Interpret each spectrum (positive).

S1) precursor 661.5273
184.073	80	C5H15NO4P+
661.526	100	precursor
Assignment: Level 3: SM 31:1;O2 | C36H73N2O6P | [M+H]+. Eluted at 4.7 min.

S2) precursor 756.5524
125.001	2	C2H6O4P+
184.074	42	C5H15NO4P+
754.159	4
756.555	100	precursor
Assignment: Lipid: PC 34:3 (C42H78NO8P, [M+H]+). Eluted at 5.6 min.

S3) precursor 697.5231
514.460	26
638.453	38	C34H66NNaO6P+
697.526	100	precursor
Assignment: [M+Na]+ of SM 32:1;O2, C37H75N2O6P. Confidence 0.96. Eluted at 5.1 min.

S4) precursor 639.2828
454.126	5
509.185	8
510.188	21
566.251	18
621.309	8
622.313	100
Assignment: Unassigned. Eluted at 4.8 min.

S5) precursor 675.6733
184.073	5
303.305	5	C22H39+
321.315	11	C22H41O+
338.342	100	C22H44NO+
675.677	37	precursor
Assignment: The ion is C44H87N2O2+. Class: Fatty Acyls. Confidence 0.98. Eluted at 4.5 min.

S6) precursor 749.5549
184.072	5
544.523	2
566.494	19
690.482	26	C38H70NNaO6P+
691.567	1
747.181	1
749.558	100	precursor
Assignment: C41H79N2NaO6P+; most likely C41H79N2O6P as [M+Na]+. No structure assigned. Class: Sphingolipids. Confidence 0.99. Eluted at 5.4 min.

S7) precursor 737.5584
184.073	11
554.490	28	C35H65NNaO2+
678.482	24	C37H70NNaO6P+
678.507	7
737.555	100	precursor
Assignment: C40H79N2NaO6P+; most likely C40H79N2O6P as [M+Na]+. No structure assigned. Confidence 0.98. Eluted at 5.7 min.

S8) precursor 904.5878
341.306	8	C21H41O3+
627.534	100	C41H71O4+
887.568	15	C47H84O13P+
Assignment: C47H87NO13P+; most likely C47H83O13P as [M+NH4]+. No structure assigned. Class: Glycerophospholipids. Confidence 0.99. Eluted at 6.0 min.

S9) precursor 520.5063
252.266	6
264.270	76	C18H34N+
282.274	7
282.287	4
490.501	5	C33H64NO+
502.497	17	C34H64NO+
520.508	100	precursor
Assignment: The ion is C34H66NO2+. Class: Sphingolipids. Confidence 1.00. Eluted at 5.9 min.

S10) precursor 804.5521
146.982	2	C2H5NaO4P+
184.073	1
599.503	3
621.485	15
745.479	15	C41H71NaO8P+
804.552	100	precursor
Assignment: C44H80NNaO8P+; most likely C44H80NO8P as [M+Na]+. No structure assigned. Class: Glycerophospholipids. Confidence 0.92. Eluted at 6.0 min.

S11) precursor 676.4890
184.074	47	C5H15NO4P+
616.177	58
643.268	3
643.290	36
643.327	5
676.495	100	precursor
Assignment: Level 3: PC 28:1 | C36H70NO8P | [M+H]+. Eluted at 4.7 min.

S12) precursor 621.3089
215.143	4	C15H19O+
223.052	12	C11H12O3P+
271.206	8	C19H27O+
279.115	12	C15H20O3P+
297.125	2	C15H22O4P+
335.177	12	C19H28O3P+
397.061	4	C17H19O7P2+
433.154	7	C19H31O7P2+
453.123	19	C21H27O7P2+
509.185	50	C25H35O7P2+
565.248	32	C29H43O7P2+
621.310	100	precursor
Assignment: C33H51O7P2+; most likely C33H50O7P2 as [M+H]+. No structure assigned. Class: Benzene and substituted derivatives. Confidence 0.95. Eluted at 4.6 min.
Possible structures for C33H50O7P2 [M+H]+ (probability): CC(C)(C)c1ccc(OP2OCC3(CO2)COP(=O)(Oc2ccc(C(C)(C)C)cc2C(C)(C)C)OC3)c(C(C)(C)C)c1 0.30; CC(C)(C)c1ccc(OP2(=O)OCC3(CO2)COP(=O)(c2ccc(C(C)(C)C)cc2C(C)(C)C)OC3)c(C(C)(C)C)c1 (in silico) 0.04; something else 0.66

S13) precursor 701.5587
125.000	5	C2H6O4P+
184.074	100	C5H15NO4P+
683.550	7	C39H76N2O5P+
699.336	5
701.561	97	precursor
Assignment: Lipid: SM 34:2;O2 (C39H77N2O6P, [M+H]+). Eluted at 5.2 min.

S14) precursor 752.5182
146.981	2	C2H5NaO4P+
184.073	1
465.236	1	C23H39NaO6P+
547.470	4
569.454	11
693.447	17	C37H67NaO8P+
750.146	1
752.521	100	precursor
Assignment: C40H76NNaO8P+; most likely C40H76NO8P as [M+Na]+. No structure assigned. Class: Glycerophospholipids. Confidence 0.96. Eluted at 5.6 min.

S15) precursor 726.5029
146.981	3
184.074	4
439.207	1
521.457	3
543.442	13
667.430	11	C35H65NaO8P+
667.464	2
667.485	1
726.505	100	precursor
Assignment: [M+Na]+ of PC 30:1, C38H74NO8P. Confidence 0.97. Eluted at 5.4 min.

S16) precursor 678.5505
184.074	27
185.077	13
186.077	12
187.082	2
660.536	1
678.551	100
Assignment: No annotation. Eluted at 5.1 min.

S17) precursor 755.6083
146.982	3
184.073	46	C5H15NO4P+
550.487	5
571.470	4
572.475	12
695.451	3
696.464	19
737.610	3
755.603	100	precursor
Assignment: C43H84N2O6P+; most likely C43H83N2O6P as [M+H]+. No structure assigned. Class: Sphingolipids. Confidence 0.96. Eluted at 6.0 min.

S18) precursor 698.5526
224.242	1
236.237	4	C16H30N+
247.245	1
252.268	4	C17H34N+
252.279	2
254.248	2	C16H32NO+
264.270	28	C18H34N+
282.283	2
506.499	8
518.492	21	C34H64NO2+
520.505	13
520.521	3
536.504	3	C34H66NO3+
698.560	100	precursor
Assignment: HexCer 18:1;O2/16:1, C40H75NO8, [M+H]+; hexosylceramide by its class-specific fragments. Eluted at 6.0 min.

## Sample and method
Species named by the depositors: Homo sapiens/Rattus norvegicus
Method: QTOF positive mode
Project: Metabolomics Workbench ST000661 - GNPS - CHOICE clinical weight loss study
